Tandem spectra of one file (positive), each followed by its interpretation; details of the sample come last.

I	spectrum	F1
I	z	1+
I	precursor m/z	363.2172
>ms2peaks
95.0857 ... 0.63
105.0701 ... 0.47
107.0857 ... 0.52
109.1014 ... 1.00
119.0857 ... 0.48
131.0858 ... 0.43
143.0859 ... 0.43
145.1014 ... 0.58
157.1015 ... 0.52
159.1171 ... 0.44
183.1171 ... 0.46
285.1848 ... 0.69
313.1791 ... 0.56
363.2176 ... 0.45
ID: Likely formula C21H30O5 ([M+H]+, ion C21H31O5+). Observed at 9.5 min.
Peak formulas, by exact mass: 95.0857 = C7H11+; 105.0701 = C8H9+; 107.0857 = C8H11+; 109.1014 = C8H13+; 119.0857 = C9H11+; 143.0859 = C11H11+; 157.1015 = C12H13+; 159.1171 = C12H15+; 183.1171 = C14H15+ (C7H16O5 lost); 285.1848 = C19H25O2+ (C2H6O3 lost); 313.1791 = C20H25O3+ (CH6O2 lost); 363.2176 = precursor

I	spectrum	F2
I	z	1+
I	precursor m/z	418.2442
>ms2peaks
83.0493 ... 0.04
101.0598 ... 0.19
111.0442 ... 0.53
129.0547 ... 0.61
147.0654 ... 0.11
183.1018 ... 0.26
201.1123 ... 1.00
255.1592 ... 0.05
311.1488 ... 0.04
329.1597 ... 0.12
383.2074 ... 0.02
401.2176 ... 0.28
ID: The ion is C20H36NO8+. Observed at 9.5 min.
Peak formulas, by exact mass: 101.0598 = C5H9O2+; 111.0442 = C6H7O2+; 129.0547 = C6H9O3+; 147.0654 = C6H11O4+; 183.1018 = C10H15O3+; 201.1123 = C10H17O4+; 255.1592 = C14H23O4+ (C6H13NO4 lost); 329.1597 = C16H25O7+ (C4H11NO lost); 401.2176 = C20H33O8+ (NH3 lost)

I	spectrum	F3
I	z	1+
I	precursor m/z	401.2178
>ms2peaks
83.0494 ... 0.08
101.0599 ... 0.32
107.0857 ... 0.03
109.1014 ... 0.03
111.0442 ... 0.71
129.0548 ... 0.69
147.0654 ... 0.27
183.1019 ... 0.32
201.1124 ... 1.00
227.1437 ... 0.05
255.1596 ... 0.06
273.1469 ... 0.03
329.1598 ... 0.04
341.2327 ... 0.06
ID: The ion is C20H33O8+. Likely class: Carboxylic acids and derivatives. Observed at 9.5 min.
Peak formulas, by exact mass: 83.0494 = C5H7O+; 101.0599 = C5H9O2+; 111.0442 = C6H7O2+; 129.0548 = C6H9O3+; 147.0654 = C6H11O4+; 183.1019 = C10H15O3+; 201.1124 = C10H17O4+; 255.1596 = C14H23O4+ (C6H10O4 lost)

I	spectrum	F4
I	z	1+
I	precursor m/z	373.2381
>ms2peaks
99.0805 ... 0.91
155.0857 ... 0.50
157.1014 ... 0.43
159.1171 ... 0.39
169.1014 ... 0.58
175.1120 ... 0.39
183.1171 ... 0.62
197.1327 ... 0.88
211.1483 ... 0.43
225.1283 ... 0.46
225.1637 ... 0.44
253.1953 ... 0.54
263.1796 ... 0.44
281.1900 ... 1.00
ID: The ion is C23H33O4+. Observed at 9.5 min.
Peak formulas, by exact mass: 99.0805 = C6H11O+; 155.0857 = C12H11+; 157.1014 = C12H13+; 159.1171 = C12H15+; 169.1014 = C13H13+; 175.1120 = C12H15O+ (C11H18O3 lost); 183.1171 = C14H15+ (C9H18O4 lost); 197.1327 = C15H17+ (C8H16O4 lost); 211.1483 = C16H19+ (C7H14O4 lost); 225.1283 = C16H17O+ (C7H16O3 lost); 225.1637 = C17H21+ (C6H12O4 lost); 253.1953 = C19H25+ (C4H8O4 lost); 263.1796 = C20H23+ (C3H10O4 lost); 281.1900 = C20H25O+ (C3H8O3 lost)

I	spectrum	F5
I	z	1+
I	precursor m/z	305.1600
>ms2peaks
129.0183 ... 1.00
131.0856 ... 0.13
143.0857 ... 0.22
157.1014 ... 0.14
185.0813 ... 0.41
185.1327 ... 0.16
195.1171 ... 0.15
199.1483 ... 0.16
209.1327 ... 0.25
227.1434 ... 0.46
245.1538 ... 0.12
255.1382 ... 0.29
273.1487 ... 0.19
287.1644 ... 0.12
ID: Likely formula C14H24O7 ([M+H]+, ion C14H25O7+). Observed at 9.6 min.
Peak formulas, by exact mass: 129.0183 = C5H5O4+ (C9H20O3 lost); 143.0857 = C11H11+ (C3H14O7 lost); 157.1014 = C12H13+ (C2H12O7 lost); 185.0813 = C9H13O4+ (C5H12O3 lost)

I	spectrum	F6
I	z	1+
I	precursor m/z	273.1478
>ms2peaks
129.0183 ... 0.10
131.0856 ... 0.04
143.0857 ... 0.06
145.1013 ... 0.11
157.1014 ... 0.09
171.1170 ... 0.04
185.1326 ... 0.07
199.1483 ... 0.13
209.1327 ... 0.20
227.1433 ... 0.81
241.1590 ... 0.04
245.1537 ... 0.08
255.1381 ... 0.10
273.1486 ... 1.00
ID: The ion is C17H21O3+. Observed at 9.6 min.
Peak formulas, by exact mass: 143.0857 = C11H11+ (C6H10O3 lost); 157.1014 = C12H13+ (C5H8O3 lost); 171.1170 = C13H15+ (C4H6O3 lost); 185.1326 = C14H17+ (C3H4O3 lost); 199.1483 = C15H19+ (C2H2O3 lost); 209.1327 = C16H17+ (CH2O2 + H2O lost); 227.1433 = C16H19O+ (CH2O2 lost); 245.1537 = C16H21O2+ (CO lost); 255.1381 = C17H19O2+ (H2O lost); 273.1486 = precursor

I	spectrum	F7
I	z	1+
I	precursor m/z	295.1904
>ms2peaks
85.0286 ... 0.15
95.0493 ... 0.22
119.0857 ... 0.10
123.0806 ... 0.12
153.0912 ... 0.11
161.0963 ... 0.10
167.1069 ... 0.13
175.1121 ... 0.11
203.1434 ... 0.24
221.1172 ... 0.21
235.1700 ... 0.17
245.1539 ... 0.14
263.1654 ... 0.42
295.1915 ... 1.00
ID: The ion is C17H27O4+. Observed at 9.6 min.
Peak formulas, by exact mass: 85.0286 = C4H5O2+; 95.0493 = C6H7O+; 119.0857 = C9H11+ (C8H16O4 lost); 123.0806 = C8H11O+ (C9H16O3 lost); 153.0912 = C9H13O2+ (C8H14O2 lost); 161.0963 = C11H13O+ (C6H14O3 lost); 167.1069 = C10H15O2+ (C7H12O2 lost); 175.1121 = C12H15O+ (C5H12O3 lost); 203.1434 = C14H19O+ (C3H8O3 lost); 221.1172 = C13H17O3+ (C4H10O lost); 235.1700 = C15H23O2+ (C2H4O2 lost); 245.1539 = C16H21O2+ (CH6O2 lost); 263.1654 = C16H23O3+ (CH4O lost); 295.1915 = precursor

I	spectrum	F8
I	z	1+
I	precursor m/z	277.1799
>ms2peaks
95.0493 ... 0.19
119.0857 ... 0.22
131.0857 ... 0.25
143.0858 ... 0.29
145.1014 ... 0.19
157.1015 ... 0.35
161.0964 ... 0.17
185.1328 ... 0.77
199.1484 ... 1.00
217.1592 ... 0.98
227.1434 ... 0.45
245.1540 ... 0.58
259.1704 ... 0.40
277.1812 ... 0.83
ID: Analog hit: 12,15-dihydroxy-7-methyl-8-oxabicyclo[11.3.0]hexadeca-2,10-dien-9-one | CC1CCCC=CC2CC(O)CC2C(O)C=CC(=O)O1 | [M+H-H2O]+ | delta +14.0157 | +CH2. That gives C17H25O3+. The link is tentative. Observed at 9.6 min.
Peak formulas, by exact mass: 95.0493 = C6H7O+ (C11H18O2 lost); 119.0857 = C9H11+ (C8H14O3 lost); 143.0858 = C11H11+ (C6H14O3 lost); 157.1015 = C12H13+ (C5H12O3 lost); 161.0964 = C11H13O+ (C6H12O2 lost); 185.1328 = C14H17+ (C3H8O3 lost); 199.1484 = C15H19+ (C2H6O3 lost); 217.1592 = C15H21O+ (C2H4O2 lost); 227.1434 = C16H19O+ (CH6O2 lost); 245.1540 = C16H21O2+ (CH4O lost); 259.1704 = C17H23O2+ (H2O lost); 277.1812 = precursor

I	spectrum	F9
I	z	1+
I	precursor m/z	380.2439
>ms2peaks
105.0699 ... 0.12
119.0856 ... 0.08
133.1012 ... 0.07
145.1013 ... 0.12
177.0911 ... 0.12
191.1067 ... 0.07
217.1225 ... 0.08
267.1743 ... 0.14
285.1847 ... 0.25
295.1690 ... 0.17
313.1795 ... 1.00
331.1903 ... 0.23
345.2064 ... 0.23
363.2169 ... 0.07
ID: The ion is C21H34NO5+. Observed at 9.6 min.
Peak formulas, by exact mass: 105.0699 = C8H9+; 119.0856 = C9H11+; 133.1012 = C10H13+; 177.0911 = C11H13O2+; 191.1067 = C12H15O2+ (C9H19NO3 lost); 217.1225 = C14H17O2+ (C7H17NO3 lost); 267.1743 = C19H23O+ (C2H11NO4 lost); 285.1847 = C19H25O2+ (C2H9NO3 lost); 295.1690 = C20H23O2+ (CH11NO3 lost); 313.1795 = C20H25O3+ (CH9NO2 lost); 331.1903 = C20H27O4+ (CH7NO lost); 345.2064 = C21H29O4+ (H2O + NH3 lost); 363.2169 = C21H31O5+ (NH3 lost)

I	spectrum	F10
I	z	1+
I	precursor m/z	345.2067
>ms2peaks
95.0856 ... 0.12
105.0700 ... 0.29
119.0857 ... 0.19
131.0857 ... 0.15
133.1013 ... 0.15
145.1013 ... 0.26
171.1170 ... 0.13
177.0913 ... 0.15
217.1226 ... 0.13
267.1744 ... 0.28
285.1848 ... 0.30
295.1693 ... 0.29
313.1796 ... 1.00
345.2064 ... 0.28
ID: The ion is C21H29O4+. Co-elutes with F9, which gives this ion as a fragment: possibly formed in the source. Observed at 9.6 min.
Peak formulas, by exact mass: 95.0856 = C7H11+; 105.0700 = C8H9+; 119.0857 = C9H11+; 133.1013 = C10H13+; 171.1170 = C13H15+ (C8H14O4 lost); 177.0913 = C11H13O2+ (C10H16O2 lost); 217.1226 = C14H17O2+ (C7H12O2 lost); 267.1744 = C19H23O+ (C2H6O3 lost); 285.1848 = C19H25O2+ (C2H4O2 lost); 295.1693 = C20H23O2+ (CH6O2 lost); 313.1796 = C20H25O3+ (CH4O lost); 345.2064 = precursor

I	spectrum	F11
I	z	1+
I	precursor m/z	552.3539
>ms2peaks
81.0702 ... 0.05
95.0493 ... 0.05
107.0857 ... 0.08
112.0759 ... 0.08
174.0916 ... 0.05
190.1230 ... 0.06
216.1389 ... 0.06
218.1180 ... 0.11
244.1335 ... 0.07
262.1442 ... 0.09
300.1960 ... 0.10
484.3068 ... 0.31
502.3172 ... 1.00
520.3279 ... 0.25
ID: Best ion formula, uncertain: C30H50NO8+. Observed at 9.7 min.
Peak formulas, by exact mass: 81.0702 = C6H9+; 95.0493 = C6H7O+; 107.0857 = C8H11+; 112.0759 = C6H10NO+; 174.0916 = C11H12NO+; 190.1230 = C12H16NO+; 216.1389 = C14H18NO+; 218.1180 = C13H16NO2+; 244.1335 = C15H18NO2+; 262.1442 = C15H20NO3+; 300.1960 = C19H26NO2+; 484.3068 = C29H42NO5+ (CH8O3 lost); 502.3172 = C29H44NO6+ (CH6O2 lost); 520.3279 = C29H46NO7+ (CH4O lost)

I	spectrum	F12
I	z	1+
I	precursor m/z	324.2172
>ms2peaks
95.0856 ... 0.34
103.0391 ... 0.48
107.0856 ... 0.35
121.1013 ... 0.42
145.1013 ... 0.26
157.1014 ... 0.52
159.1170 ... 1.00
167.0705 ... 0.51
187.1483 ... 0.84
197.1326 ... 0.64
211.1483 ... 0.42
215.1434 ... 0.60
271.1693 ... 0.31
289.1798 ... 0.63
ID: The ion is C18H30NO4+. Observed at 9.7 min.
Peak formulas, by exact mass: 95.0856 = C7H11+; 103.0391 = C4H7O3+; 107.0856 = C8H11+; 121.1013 = C9H13+; 157.1014 = C12H13+ (C6H17NO4 lost); 159.1170 = C12H15+ (C6H15NO4 lost); 167.0705 = C9H11O3+ (C9H19NO lost); 187.1483 = C14H19+ (C4H11NO4 lost); 197.1326 = C15H17+ (C3H13NO4 lost); 211.1483 = C16H19+ (C2H11NO4 lost); 215.1434 = C15H19O+ (C3H11NO3 lost); 271.1693 = C18H23O2+ (2 H2O + NH3 lost); 289.1798 = C18H25O3+ (H2O + NH3 lost)

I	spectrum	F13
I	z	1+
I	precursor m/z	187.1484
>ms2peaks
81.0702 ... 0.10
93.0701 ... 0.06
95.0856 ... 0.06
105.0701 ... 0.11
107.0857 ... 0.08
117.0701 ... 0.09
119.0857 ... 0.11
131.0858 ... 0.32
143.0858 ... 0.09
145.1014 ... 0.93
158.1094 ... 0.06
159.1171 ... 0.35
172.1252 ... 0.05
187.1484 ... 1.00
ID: The ion is C14H19+. Possibly an in-source product of F12. Observed at 9.7 min.
Peak formulas, by exact mass: 81.0702 = C6H9+ (C8H10 lost); 93.0701 = C7H9+ (C7H10 lost); 95.0856 = C7H11+ (C7H8 lost); 105.0701 = C8H9+ (C6H10 lost); 107.0857 = C8H11+ (C6H8 lost); 117.0701 = C9H9+ (C5H10 lost); 119.0857 = C9H11+ (C5H8 lost); 143.0858 = C11H11+ (C3H8 lost); 159.1171 = C12H15+ (C2H4 lost); 187.1484 = precursor

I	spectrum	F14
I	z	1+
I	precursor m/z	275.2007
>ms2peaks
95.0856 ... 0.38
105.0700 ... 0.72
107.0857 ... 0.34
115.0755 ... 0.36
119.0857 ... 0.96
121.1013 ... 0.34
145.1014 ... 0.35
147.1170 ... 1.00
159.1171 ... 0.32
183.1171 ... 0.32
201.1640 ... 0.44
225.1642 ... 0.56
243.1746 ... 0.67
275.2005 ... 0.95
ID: The ion is C18H27O2+. Observed at 9.7 min.
Peak formulas, by exact mass: 95.0856 = C7H11+ (C11H16O2 lost); 105.0700 = C8H9+ (C10H18O2 lost); 107.0857 = C8H11+ (C10H16O2 lost); 115.0755 = C6H11O2+ (C12H16 lost); 119.0857 = C9H11+ (C9H16O2 lost); 121.1013 = C9H13+ (C9H14O2 lost); 147.1170 = C11H15+ (C7H12O2 lost); 159.1171 = C12H15+ (C6H12O2 lost); 201.1640 = C15H21+ (C3H6O2 lost); 225.1642 = C17H21+ (CH6O2 lost); 243.1746 = C17H23O+ (CH4O lost); 275.2005 = precursor

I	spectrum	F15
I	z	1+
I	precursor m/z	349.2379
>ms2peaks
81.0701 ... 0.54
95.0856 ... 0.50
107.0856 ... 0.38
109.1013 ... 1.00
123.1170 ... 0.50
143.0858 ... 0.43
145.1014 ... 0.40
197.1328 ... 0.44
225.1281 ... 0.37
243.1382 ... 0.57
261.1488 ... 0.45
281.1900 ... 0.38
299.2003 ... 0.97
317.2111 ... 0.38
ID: The ion is C21H33O4+. Observed at 9.7 min.
Peak formulas, by exact mass: 81.0701 = C6H9+; 95.0856 = C7H11+; 107.0856 = C8H11+; 109.1013 = C8H13+; 123.1170 = C9H15+; 143.0858 = C11H11+; 261.1488 = C16H21O3+ (C5H12O lost); 281.1900 = C20H25O+ (CH8O3 lost); 299.2003 = C20H27O2+ (CH6O2 lost); 317.2111 = C20H29O3+ (CH4O lost)

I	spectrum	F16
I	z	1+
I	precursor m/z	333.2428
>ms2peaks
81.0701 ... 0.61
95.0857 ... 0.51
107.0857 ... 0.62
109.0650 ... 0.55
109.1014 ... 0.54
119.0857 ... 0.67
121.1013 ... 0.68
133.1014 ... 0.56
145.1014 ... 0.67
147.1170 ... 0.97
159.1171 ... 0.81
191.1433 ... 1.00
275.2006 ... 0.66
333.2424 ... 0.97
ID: The ion is C21H33O3+. Observed at 9.7 min.
Peak formulas, by exact mass: 81.0701 = C6H9+; 95.0857 = C7H11+; 107.0857 = C8H11+; 109.0650 = C7H9O+; 109.1014 = C8H13+; 119.0857 = C9H11+; 121.1013 = C9H13+; 133.1014 = C10H13+; 147.1170 = C11H15+ (C10H18O3 lost); 159.1171 = C12H15+ (C9H18O3 lost); 191.1433 = C13H19O+ (C8H14O2 lost); 275.2006 = C18H27O2+ (C3H6O lost); 333.2424 = precursor

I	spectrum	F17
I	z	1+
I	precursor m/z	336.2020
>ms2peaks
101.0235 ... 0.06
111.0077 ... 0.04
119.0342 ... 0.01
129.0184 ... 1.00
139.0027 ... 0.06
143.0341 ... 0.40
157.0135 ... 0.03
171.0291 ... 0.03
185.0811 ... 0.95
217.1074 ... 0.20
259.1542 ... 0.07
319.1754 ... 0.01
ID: Likely formula C15H26O7 ([M+NH4]+, ion C15H30NO7+). Likely class: Carboxylic acids and derivatives. Observed at 9.8 min.
Structure candidates for C15H26O7 [M+NH4]+, most likely first: 8% CCCCOC(=O)CC(O)(CC(=O)OCCCC)C(=O)OC (in silico); 4% CCCCOC(=O)CC(O)(CC(=O)OC)C(=O)OCCCC (in silico); 88% other
Peak formulas, by exact mass: 101.0235 = C4H5O3+; 111.0077 = C5H3O3+; 129.0184 = C5H5O4+; 143.0341 = C6H7O4+ (C9H23NO3 lost); 217.1074 = C10H17O5+ (C5H13NO2 lost); 259.1542 = C13H23O5+ (C2H7NO2 lost)

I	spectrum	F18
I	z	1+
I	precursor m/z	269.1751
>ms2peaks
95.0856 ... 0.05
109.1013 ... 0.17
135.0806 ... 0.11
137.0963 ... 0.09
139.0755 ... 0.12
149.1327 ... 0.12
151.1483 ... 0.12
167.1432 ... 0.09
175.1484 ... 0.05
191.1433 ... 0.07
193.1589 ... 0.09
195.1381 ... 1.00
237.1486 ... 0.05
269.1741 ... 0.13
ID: Likely formula C15H24O4 ([M+H]+, ion C15H25O4+). Observed at 9.8 min.
Peak formulas, by exact mass: 95.0856 = C7H11+ (C8H14O4 lost); 109.1013 = C8H13+ (C7H12O4 lost); 135.0806 = C9H11O+ (C6H14O3 lost); 137.0963 = C9H13O+ (C6H12O3 lost); 139.0755 = C8H11O2+ (C7H14O2 lost); 149.1327 = C11H17+ (C4H8O4 lost); 151.1483 = C11H19+ (C4H6O4 lost); 167.1432 = C11H19O+ (C4H6O3 lost); 175.1484 = C13H19+ (C2H6O4 lost); 191.1433 = C13H19O+ (C2H6O3 lost); 193.1589 = C13H21O+ (C2H4O3 lost); 195.1381 = C12H19O2+ (C3H6O2 lost); 237.1486 = C14H21O3+ (CH4O lost); 269.1741 = precursor

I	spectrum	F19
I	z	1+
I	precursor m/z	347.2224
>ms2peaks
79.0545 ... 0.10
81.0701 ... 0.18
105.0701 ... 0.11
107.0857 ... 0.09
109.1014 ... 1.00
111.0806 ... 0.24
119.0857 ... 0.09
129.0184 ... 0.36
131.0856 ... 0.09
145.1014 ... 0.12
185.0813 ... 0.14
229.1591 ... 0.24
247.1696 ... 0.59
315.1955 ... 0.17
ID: Likely formula C21H30O4 ([M+H]+, ion C21H31O4+). Observed at 9.8 min.
Peak formulas, by exact mass: 79.0545 = C6H7+; 81.0701 = C6H9+; 105.0701 = C8H9+; 107.0857 = C8H11+; 109.1014 = C8H13+; 111.0806 = C7H11O+; 119.0857 = C9H11+; 129.0184 = C5H5O4+; 185.0813 = C9H13O4+ (C12H18 lost); 229.1591 = C16H21O+ (C5H10O3 lost); 247.1696 = C16H23O2+ (C5H8O2 lost); 315.1955 = C20H27O3+ (CH4O lost)

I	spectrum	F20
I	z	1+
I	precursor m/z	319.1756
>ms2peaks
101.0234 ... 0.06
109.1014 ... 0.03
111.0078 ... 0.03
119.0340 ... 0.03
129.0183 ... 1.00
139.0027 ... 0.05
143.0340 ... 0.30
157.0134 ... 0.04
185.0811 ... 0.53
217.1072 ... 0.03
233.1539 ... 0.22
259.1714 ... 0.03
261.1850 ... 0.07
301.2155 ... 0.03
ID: Likely formula C15H26O7 ([M+H]+, ion C15H27O7+). Likely class: Carboxylic acids and derivatives. Observed at 9.9 min.
Structure candidates for C15H26O7 [M+H]+, most likely first: 12% CCCCOC(=O)CC(O)(CC(=O)OCCCC)C(=O)OC (in silico); 7% CCCCOC(=O)CC(O)(CC(=O)OC)C(=O)OCCCC (in silico); 3% CCCCOC(CC(=O)OC)(CC(=O)OCCC)C(=O)OC; 78% other
Peak formulas, by exact mass: 101.0234 = C4H5O3+; 129.0183 = C5H5O4+ (C10H22O3 lost); 143.0340 = C6H7O4+ (C9H20O3 lost); 157.0134 = C6H5O5+ (C9H22O2 lost); 185.0811 = C9H13O4+ (C6H14O3 lost)

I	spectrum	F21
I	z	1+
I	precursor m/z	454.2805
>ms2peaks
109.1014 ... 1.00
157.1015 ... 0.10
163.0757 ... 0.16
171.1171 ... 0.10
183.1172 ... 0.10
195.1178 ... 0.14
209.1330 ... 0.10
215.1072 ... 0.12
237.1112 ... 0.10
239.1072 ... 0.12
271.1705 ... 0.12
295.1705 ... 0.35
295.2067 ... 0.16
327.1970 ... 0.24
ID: Likely formula C24H36O7 ([M+NH4]+, ion C24H40NO7+). Observed at 9.9 min.
Peak formulas, by exact mass: 109.1014 = C8H13+; 157.1015 = C12H13+; 163.0757 = C10H11O2+; 171.1171 = C13H15+; 183.1172 = C14H15+; 195.1178 = C15H15+; 209.1330 = C16H17+; 215.1072 = C14H15O2+; 239.1072 = C16H15O2+; 295.2067 = C21H27O+ (C3H13NO6 lost); 327.1970 = C21H27O3+ (C3H13NO4 lost)

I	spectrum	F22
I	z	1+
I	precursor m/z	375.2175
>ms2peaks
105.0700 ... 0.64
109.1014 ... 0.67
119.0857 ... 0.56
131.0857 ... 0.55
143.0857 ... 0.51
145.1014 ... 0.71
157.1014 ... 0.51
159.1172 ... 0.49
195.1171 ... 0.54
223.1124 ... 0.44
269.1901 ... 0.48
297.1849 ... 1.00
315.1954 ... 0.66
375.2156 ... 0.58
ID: The ion is C22H31O5+. Observed at 9.9 min.
Peak formulas, by exact mass: 105.0700 = C8H9+; 109.1014 = C8H13+; 119.0857 = C9H11+; 143.0857 = C11H11+; 157.1014 = C12H13+; 159.1172 = C12H15+; 195.1171 = C15H15+ (C7H16O5 lost); 269.1901 = C19H25O+ (C3H6O4 lost); 297.1849 = C20H25O2+ (C2H6O3 lost); 315.1954 = C20H27O3+ (C2H4O2 lost); 375.2156 = precursor

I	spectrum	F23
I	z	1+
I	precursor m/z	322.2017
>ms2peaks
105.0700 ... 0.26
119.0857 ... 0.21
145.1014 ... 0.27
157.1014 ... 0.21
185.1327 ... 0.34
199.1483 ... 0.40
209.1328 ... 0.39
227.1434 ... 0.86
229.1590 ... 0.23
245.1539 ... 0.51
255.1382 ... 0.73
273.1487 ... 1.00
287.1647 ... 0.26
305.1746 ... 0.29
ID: The ion is C18H28NO4+. Observed at 10.0 min.
Peak formulas, by exact mass: 105.0700 = C8H9+; 119.0857 = C9H11+; 157.1014 = C12H13+ (C6H15NO4 lost); 185.1327 = C14H17+ (C4H11NO4 lost); 199.1483 = C15H19+ (C3H9NO4 lost); 209.1328 = C16H17+ (C2H11NO4 lost); 227.1434 = C16H19O+ (C2H9NO3 lost); 229.1590 = C16H21O+ (C2H7NO3 lost); 245.1539 = C16H21O2+ (C2H7NO2 lost); 255.1382 = C17H19O2+ (CH9NO2 lost); 273.1487 = C17H21O3+ (CH7NO lost); 287.1647 = C18H23O3+ (H2O + NH3 lost); 305.1746 = C18H25O4+ (NH3 lost)

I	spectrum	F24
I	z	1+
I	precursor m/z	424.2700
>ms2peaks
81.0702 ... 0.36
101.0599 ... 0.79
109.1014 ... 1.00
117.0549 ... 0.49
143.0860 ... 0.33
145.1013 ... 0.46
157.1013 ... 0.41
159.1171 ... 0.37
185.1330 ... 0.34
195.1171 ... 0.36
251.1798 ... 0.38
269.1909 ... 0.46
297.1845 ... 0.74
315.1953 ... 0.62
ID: Likely formula C23H34O6 ([M+NH4]+, ion C23H38NO6+). Observed at 10.0 min.
Peak formulas, by exact mass: 81.0702 = C6H9+; 101.0599 = C5H9O2+; 109.1014 = C8H13+; 117.0549 = C5H9O3+; 143.0860 = C11H11+; 157.1013 = C12H13+; 159.1171 = C12H15+; 185.1330 = C14H17+; 195.1171 = C15H15+; 297.1845 = C20H25O2+ (C3H13NO4 lost); 315.1953 = C20H27O3+ (C3H11NO3 lost)

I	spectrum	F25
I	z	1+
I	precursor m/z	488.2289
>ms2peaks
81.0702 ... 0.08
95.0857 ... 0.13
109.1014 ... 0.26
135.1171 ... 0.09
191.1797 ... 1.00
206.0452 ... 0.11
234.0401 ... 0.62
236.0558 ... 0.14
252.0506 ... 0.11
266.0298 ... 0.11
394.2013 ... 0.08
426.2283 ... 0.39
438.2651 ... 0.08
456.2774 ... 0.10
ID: The ion is C26H34NO8+. Observed at 10.0 min.
Peak formulas, by exact mass: 81.0702 = C6H9+; 95.0857 = C7H11+; 109.1014 = C8H13+; 135.1171 = C10H15+; 191.1797 = C14H23+; 206.0452 = C10H8NO4+; 234.0401 = C11H8NO5+; 236.0558 = C11H10NO5+; 252.0506 = C11H10NO6+; 266.0298 = C11H8NO7+; 394.2013 = C24H28NO4+ (C2H6O4 lost); 426.2283 = C25H32NO5+ (CH2O3 lost)

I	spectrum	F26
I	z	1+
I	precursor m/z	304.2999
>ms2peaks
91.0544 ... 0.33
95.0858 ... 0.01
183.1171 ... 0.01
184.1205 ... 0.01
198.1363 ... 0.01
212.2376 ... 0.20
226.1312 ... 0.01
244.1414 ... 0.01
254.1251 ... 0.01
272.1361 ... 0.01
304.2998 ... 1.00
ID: [M]+ of C21H38N: Benzododecinium, CCCCCCCCCCCC[N+](C)(C)Cc1ccccc1, or an isomer much like it. Likely class: Benzene and substituted derivatives. Observed at 10.0 min.
Structure candidates for C21H38N [M]+, most likely first: 97% Benzododecinium, CCCCCCCCCCCC[N+](C)(C)Cc1ccccc1; 3% other
Peak formulas, by exact mass: 91.0544 = C7H7+; 212.2376 = C14H30N+ (C7H8 lost); 304.2998 = precursor

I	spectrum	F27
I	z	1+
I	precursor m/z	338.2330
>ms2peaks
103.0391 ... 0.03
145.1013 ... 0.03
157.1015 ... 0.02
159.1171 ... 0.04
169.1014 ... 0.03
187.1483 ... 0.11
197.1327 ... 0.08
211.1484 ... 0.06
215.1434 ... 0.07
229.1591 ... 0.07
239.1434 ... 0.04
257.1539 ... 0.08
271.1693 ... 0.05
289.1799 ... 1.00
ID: Likely formula C19H28O4 ([M+NH4]+, ion C19H32NO4+). Observed at 10.1 min.
Peak formulas, by exact mass: 159.1171 = C12H15+ (C7H17NO4 lost); 187.1483 = C14H19+ (C5H13NO4 lost); 211.1484 = C16H19+ (C3H13NO4 lost); 229.1591 = C16H21O+ (C3H11NO3 lost); 257.1539 = C17H21O2+ (C2H11NO2 lost); 271.1693 = C18H23O2+ (CH9NO2 lost); 289.1799 = C18H25O3+ (CH7NO lost)

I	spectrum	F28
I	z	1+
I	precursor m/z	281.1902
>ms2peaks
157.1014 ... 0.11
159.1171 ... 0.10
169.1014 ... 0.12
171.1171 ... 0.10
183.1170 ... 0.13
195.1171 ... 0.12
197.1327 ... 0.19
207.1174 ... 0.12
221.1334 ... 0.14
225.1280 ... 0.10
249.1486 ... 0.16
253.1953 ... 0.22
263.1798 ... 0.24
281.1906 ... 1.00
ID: The ion is C20H25O+. Observed at 10.1 min.
Peak formulas, by exact mass: 157.1014 = C12H13+ (C8H12O lost); 159.1171 = C12H15+ (C8H10O lost); 169.1014 = C13H13+ (C7H12O lost); 171.1171 = C13H15+ (C7H10O lost); 183.1170 = C14H15+ (C6H10O lost); 195.1171 = C15H15+ (C5H10O lost); 197.1327 = C15H17+ (C5H8O lost); 207.1174 = C16H15+ (C4H10O lost); 221.1334 = C17H17+ (C3H8O lost); 225.1280 = C16H17O+ (C4H8 lost); 253.1953 = C19H25+ (CO lost); 263.1798 = C20H23+ (H2O lost); 281.1906 = precursor

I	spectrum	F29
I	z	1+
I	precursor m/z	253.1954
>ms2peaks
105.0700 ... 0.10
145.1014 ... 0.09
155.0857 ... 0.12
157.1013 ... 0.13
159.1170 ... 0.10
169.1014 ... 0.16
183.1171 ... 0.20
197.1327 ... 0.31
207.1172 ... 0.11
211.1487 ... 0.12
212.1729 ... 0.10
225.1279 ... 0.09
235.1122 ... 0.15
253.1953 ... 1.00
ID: The ion is C19H25+. Observed at 10.1 min.
Peak formulas, by exact mass: 105.0700 = C8H9+ (C11H16 lost); 155.0857 = C12H11+ (C7H14 lost); 157.1013 = C12H13+ (C7H12 lost); 159.1170 = C12H15+ (C7H10 lost); 169.1014 = C13H13+ (C6H12 lost); 183.1171 = C14H15+ (C5H10 lost); 197.1327 = C15H17+ (C4H8 lost); 211.1487 = C16H19+ (C3H6 lost); 253.1953 = precursor

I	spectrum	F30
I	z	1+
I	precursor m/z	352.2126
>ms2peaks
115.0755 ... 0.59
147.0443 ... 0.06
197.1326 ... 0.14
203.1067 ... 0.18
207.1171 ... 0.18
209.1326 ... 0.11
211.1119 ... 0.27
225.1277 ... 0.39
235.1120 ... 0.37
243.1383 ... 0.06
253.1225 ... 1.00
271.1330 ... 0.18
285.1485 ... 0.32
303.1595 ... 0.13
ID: Likely formula C19H26O5 ([M+NH4]+, ion C19H30NO5+). Observed at 10.1 min.
Peak formulas, by exact mass: 115.0755 = C6H11O2+; 147.0443 = C9H7O2+; 203.1067 = C13H15O2+ (C6H15NO3 lost); 207.1171 = C16H15+ (C3H15NO5 lost); 209.1326 = C16H17+ (C3H13NO5 lost); 225.1277 = C16H17O+ (C3H13NO4 lost); 235.1120 = C17H15O+ (C2H15NO4 lost); 243.1383 = C16H19O2+ (C3H11NO3 lost); 253.1225 = C17H17O2+ (C2H13NO3 lost); 271.1330 = C17H19O3+ (C2H11NO2 lost); 285.1485 = C18H21O3+ (CH9NO2 lost); 303.1595 = C18H23O4+ (CH7NO lost)

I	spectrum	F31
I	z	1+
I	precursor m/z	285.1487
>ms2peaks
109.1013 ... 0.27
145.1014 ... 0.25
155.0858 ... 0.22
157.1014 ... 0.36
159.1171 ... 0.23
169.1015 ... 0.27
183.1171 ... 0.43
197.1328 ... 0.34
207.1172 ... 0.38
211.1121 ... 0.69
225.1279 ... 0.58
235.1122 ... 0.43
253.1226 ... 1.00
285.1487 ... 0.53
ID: The ion is C18H21O3+. Observed at 10.1 min.
Peak formulas, by exact mass: 109.1013 = C8H13+ (C10H8O3 lost); 155.0858 = C12H11+ (C6H10O3 lost); 157.1014 = C12H13+ (C6H8O3 lost); 159.1171 = C12H15+ (C6H6O3 lost); 169.1015 = C13H13+ (C5H8O3 lost); 183.1171 = C14H15+ (C4H6O3 lost); 197.1328 = C15H17+ (C3H4O3 lost); 207.1172 = C16H15+ (C2H6O3 lost); 211.1121 = C15H15O+ (C3H6O2 lost); 225.1279 = C16H17O+ (C2H4O2 lost); 235.1122 = C17H15O+ (CH6O2 lost); 253.1226 = C17H17O2+ (CH4O lost); 285.1487 = precursor

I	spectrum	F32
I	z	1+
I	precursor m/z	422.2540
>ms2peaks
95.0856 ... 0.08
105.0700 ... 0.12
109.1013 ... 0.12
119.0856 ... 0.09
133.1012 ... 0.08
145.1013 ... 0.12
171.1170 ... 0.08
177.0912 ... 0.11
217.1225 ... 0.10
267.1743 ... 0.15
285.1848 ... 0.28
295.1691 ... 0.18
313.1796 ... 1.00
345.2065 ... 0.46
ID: Likely formula C23H32O6 ([M+NH4]+, ion C23H36NO6+). Likely class: Prenol lipids. Observed at 10.2 min.
Peak formulas, by exact mass: 95.0856 = C7H11+; 105.0700 = C8H9+; 109.1013 = C8H13+; 119.0856 = C9H11+; 133.1012 = C10H13+; 171.1170 = C13H15+; 177.0912 = C11H13O2+; 217.1225 = C14H17O2+; 285.1848 = C19H25O2+ (C4H11NO4 lost); 295.1691 = C20H23O2+ (C3H13NO4 lost); 313.1796 = C20H25O3+ (C3H11NO3 lost); 345.2065 = C21H29O4+ (C2H7NO2 lost)

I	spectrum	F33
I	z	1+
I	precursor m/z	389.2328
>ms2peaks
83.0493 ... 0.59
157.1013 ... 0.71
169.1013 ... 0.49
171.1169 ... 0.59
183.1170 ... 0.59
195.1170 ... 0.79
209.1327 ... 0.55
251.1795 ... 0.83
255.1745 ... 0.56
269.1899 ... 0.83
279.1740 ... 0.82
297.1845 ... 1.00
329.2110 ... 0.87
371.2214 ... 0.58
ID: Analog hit: flexicanlin A | C=C1C(=O)C23C(O)CC4C(C)(C)CCCC4(COC(C)=O)C2C(O)CC1C3O | [M+H-H2O]+ | delta +14.0157 | +CH2. That gives C23H33O5+. The link is tentative. Observed at 10.2 min.
Peak formulas, by exact mass: 157.1013 = C12H13+; 169.1013 = C13H13+; 171.1169 = C13H15+; 183.1170 = C14H15+; 195.1170 = C15H15+ (C8H18O5 lost); 209.1327 = C16H17+ (C7H16O5 lost); 251.1795 = C19H23+ (C4H10O5 lost); 269.1899 = C19H25O+ (C4H8O4 lost); 279.1740 = C20H23O+ (C3H10O4 lost); 297.1845 = C20H25O2+ (C3H8O3 lost); 329.2110 = C21H29O3+ (C2H4O2 lost); 371.2214 = C23H31O4+ (H2O lost)

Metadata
Source given for the study: environmental samples
MS platform: Q Exactive
Extract: solid-phase extraction (PPL)
Setting: coral reef, Moorea
Material: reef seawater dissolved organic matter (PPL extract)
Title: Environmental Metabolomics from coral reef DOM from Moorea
